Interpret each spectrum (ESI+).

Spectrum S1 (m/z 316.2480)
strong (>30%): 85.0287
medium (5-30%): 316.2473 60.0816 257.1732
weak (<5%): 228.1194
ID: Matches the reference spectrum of CAR 10:0: C17H33NO4, ion [M+H]+. Compound class: acylcarnitine.

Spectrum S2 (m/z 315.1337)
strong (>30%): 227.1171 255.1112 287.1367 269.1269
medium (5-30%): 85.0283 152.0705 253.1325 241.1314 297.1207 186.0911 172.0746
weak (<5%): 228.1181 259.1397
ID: Likely formula C17H18N2O4 ([M+H]+, ion C17H19N2O4+). Estimated probability 0.92.
Candidates for C17H18N2O4 [M+H]+, with the chance of each: C=CC1=C(C)C(=O)NC1=Cc1[nH]c(C=O)c(CCC(=O)O)c1C (18%); C=CC1=C(C)C(=Cc2[nH]c(C=O)c(CCC(=O)O)c2C)NC1=O (9%); something else (73%)

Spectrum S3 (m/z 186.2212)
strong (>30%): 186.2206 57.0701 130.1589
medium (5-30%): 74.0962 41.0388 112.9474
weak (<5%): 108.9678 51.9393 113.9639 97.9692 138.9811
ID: Ion formula C12H28N+; adduct and structure open. Class: Organonitrogen compounds. Estimated probability 1.00.

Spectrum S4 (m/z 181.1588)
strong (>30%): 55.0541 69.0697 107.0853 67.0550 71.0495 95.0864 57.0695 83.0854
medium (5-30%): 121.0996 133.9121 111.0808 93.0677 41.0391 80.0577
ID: Ion formula C12H21O+; adduct and structure open. Estimated probability 1.00.

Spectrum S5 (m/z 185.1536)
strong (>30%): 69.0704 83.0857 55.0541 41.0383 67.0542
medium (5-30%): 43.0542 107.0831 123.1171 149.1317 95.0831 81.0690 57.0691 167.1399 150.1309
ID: Ion formula C11H21O2+; adduct and structure open. Estimated probability 1.00.
Candidates, with the chance of each: delta-Undecalactone, CCCCCCC1CCCC(=O)O1 as [M+H]+ (10%); CCCCCCC1(C)CCC(=O)O1 as [M+H]+ (7%); 3S-hydroxy-undecanoic acid, CCCCCCCCC(O)CC(=O)O as [M+H-H2O]+ (4%); 11-hydroxyundecanoic acid, O=C(O)CCCCCCCCCCO as [M+H-H2O]+ (4%); something else (75%)

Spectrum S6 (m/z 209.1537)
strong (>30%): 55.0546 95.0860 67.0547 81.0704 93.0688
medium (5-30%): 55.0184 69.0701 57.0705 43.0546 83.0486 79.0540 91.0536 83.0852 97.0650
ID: Ion formula C13H21O2+; adduct and structure open. Estimated probability 1.00.

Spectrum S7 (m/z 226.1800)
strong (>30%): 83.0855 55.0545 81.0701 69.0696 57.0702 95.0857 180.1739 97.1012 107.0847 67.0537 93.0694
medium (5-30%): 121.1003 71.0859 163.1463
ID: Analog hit: FA 13:1;O2 | [M+H-H2O]+ | delta -0.9840 | +HN -O. That gives C13H24NO2+. Most simply O replaced by NH (such as acid to amide), position undetermined. The formula is firmer than the structure.

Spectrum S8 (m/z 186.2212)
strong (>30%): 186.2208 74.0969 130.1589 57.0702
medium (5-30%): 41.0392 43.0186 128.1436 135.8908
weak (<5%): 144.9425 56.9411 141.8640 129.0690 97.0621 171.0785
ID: Ion formula C12H28N+; adduct and structure open. Class: Organonitrogen compounds. Estimated probability 1.00.

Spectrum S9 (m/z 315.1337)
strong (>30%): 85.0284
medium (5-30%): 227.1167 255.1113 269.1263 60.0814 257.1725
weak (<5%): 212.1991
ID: Likely formula C17H18N2O4 ([M+H]+, ion C17H19N2O4+). Estimated probability 0.86.
Candidates for C17H18N2O4 [M+H]+, with the chance of each: C=CC1=C(C)C(=O)NC1=Cc1[nH]c(C=O)c(CCC(=O)O)c1C (8%); C=CC1=C(C)C(=Cc2[nH]c(C=O)c(CCC(=O)O)c2C)NC1=O (4%); something else (88%)

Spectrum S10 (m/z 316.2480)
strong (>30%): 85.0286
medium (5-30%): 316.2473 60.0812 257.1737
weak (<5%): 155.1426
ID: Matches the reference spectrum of CAR 10:0: C17H33NO4, ion [M+H]+. Belongs to acylcarnitine.

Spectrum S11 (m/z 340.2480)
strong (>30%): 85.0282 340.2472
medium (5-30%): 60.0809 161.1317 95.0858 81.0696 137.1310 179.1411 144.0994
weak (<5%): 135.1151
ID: [M+H]+ of CAR 12:2, C19H33NO4 (rule-based lipid annotation).

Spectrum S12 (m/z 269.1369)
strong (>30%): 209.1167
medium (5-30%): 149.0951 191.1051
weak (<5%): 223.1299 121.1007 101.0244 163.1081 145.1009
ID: No confident match or formula.

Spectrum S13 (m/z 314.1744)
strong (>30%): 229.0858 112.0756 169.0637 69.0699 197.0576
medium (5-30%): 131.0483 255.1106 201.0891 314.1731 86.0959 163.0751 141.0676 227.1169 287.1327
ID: Ion formula C19H24NO3+; adduct and structure open. Class: Phenols. Estimated probability 1.00.

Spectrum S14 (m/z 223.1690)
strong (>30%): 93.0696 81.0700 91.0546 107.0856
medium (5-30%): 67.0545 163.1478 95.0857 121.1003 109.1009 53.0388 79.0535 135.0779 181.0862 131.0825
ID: Ion formula C14H23O2+; adduct and structure open. Estimated probability 1.00.

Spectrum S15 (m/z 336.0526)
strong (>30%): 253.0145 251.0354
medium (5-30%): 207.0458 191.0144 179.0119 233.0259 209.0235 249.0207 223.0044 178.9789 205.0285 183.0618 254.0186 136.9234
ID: Not annotated.

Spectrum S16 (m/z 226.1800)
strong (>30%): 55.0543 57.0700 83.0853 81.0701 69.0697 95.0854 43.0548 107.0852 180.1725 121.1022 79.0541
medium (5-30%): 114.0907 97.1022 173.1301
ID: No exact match. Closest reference: FA 13:1;O2 ([M+H-H2O]+ 227.1642), shifted by -0.9840 (+HN -O). That gives C13H24NO2+. Most simply O replaced by NH (such as acid to amide), position undetermined. The formula is firmer than the structure.

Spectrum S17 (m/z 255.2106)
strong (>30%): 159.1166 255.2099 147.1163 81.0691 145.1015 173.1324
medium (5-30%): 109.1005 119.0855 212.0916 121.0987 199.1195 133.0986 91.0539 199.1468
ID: Ion formula C19H27+; adduct and structure open. Estimated probability 1.00.

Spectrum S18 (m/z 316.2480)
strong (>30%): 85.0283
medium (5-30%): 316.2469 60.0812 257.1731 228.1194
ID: C17H33NO4, seen as [M+H]+: CAR 10:0.

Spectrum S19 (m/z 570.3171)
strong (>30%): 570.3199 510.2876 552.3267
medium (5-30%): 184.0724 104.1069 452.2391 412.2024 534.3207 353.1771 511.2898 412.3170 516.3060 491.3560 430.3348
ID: Unknown.

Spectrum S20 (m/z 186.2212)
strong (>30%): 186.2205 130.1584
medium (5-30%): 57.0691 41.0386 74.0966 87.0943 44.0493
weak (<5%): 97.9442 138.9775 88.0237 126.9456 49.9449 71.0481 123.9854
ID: Ion formula C12H28N+; adduct and structure open. Estimated probability 1.00.

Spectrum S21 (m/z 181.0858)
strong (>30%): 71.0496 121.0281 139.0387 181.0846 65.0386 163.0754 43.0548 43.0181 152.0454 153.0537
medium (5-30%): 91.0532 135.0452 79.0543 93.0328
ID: Ion formula C10H13O3+; adduct and structure open. Estimated probability 1.00.

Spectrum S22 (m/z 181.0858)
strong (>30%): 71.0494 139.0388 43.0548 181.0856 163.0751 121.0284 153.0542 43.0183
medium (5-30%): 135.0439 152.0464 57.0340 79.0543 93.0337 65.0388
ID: Ion formula C10H13O3+; adduct and structure open. Estimated probability 1.00.

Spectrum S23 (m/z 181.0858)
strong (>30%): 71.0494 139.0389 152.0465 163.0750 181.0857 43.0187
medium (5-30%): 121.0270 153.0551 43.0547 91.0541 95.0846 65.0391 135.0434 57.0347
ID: Likely formula C10H12O3 ([M+H]+, ion C10H13O3+). Estimated probability 0.77.

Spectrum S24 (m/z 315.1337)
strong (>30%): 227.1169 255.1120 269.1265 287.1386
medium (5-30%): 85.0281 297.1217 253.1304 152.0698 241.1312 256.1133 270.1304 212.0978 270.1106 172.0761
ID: Likely formula C17H18N2O4 ([M+H]+, ion C17H19N2O4+). Estimated probability 0.92.
Candidates for C17H18N2O4 [M+H]+, with the chance of each: C=CC1=C(C)C(=O)NC1=Cc1[nH]c(C=O)c(CCC(=O)O)c1C (18%); C=CC1=C(C)C(=Cc2[nH]c(C=O)c(CCC(=O)O)c2C)NC1=O (9%); something else (73%)

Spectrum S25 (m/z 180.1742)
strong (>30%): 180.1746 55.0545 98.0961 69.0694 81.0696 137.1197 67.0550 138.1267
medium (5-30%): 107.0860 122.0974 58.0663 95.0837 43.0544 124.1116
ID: Ion formula C12H22N+; adduct and structure open. Estimated probability 0.97.
Candidates for C12H21N [M+H]+, with the chance of each: rimantadine, CC(N)C12CC3CC(CC(C3)C1)C2 (26%); something else (74%)

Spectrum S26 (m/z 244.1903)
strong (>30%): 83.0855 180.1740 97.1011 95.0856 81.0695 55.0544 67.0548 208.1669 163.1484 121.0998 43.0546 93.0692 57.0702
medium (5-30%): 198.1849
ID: Level 3: related to the [M+H]+ ion of Brassylic acid, O=C(O)CCCCCCCCCCCC(=O)O, with +HN -O (-0.9840 Da). So [M+H]+ of C13H25NO3. Probably O replaced by NH (such as acid to amide); the site is not known. The formula is firmer than the structure.

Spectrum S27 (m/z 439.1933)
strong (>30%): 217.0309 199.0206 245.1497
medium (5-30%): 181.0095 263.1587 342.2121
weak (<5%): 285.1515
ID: Likely formula C20H32O9 ([M+Na]+, ion C20H32NaO9+). Estimated probability 0.95.

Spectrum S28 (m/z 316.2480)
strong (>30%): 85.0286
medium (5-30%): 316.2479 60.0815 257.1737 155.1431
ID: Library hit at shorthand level: CAR 10:0 | C17H33NO4 | [M+H]+.

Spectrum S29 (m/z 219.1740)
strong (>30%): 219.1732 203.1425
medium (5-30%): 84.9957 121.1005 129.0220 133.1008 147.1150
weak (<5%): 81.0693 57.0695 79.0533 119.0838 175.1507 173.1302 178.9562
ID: Ion formula C15H23O+; adduct and structure open. Estimated probability 1.00.

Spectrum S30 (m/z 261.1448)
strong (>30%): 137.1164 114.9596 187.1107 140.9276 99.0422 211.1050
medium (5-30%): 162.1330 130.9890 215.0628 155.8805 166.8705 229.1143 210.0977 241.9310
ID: Unassigned.

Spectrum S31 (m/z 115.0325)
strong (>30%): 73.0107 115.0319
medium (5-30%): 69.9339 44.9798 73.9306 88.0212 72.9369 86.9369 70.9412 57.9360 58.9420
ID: Likely formula C4H6N2S ([M+H]+, ion C4H7N2S+). Estimated probability 0.99.
Candidates for C4H6N2S [M+H]+, with the chance of each: 4-methyl-1,3-thiazol-2-amine, Cc1csc(N)n1 (25%); 5-methyl-1,3-thiazol-2-amine, Cc1cnc(N)s1 (14%); something else (61%)

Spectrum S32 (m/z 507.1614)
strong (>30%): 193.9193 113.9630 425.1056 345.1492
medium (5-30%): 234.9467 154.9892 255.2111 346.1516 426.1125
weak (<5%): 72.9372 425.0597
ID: Not annotated.

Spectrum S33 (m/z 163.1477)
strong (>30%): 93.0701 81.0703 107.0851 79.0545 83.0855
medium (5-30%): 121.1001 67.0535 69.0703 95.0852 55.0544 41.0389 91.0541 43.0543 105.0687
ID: Ion formula C12H19+; adduct and structure open. Estimated probability 0.99.

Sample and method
Organism or sample type: Homo sapiens
MS platform: 6545 Q-TOF LC/MS
Dataset: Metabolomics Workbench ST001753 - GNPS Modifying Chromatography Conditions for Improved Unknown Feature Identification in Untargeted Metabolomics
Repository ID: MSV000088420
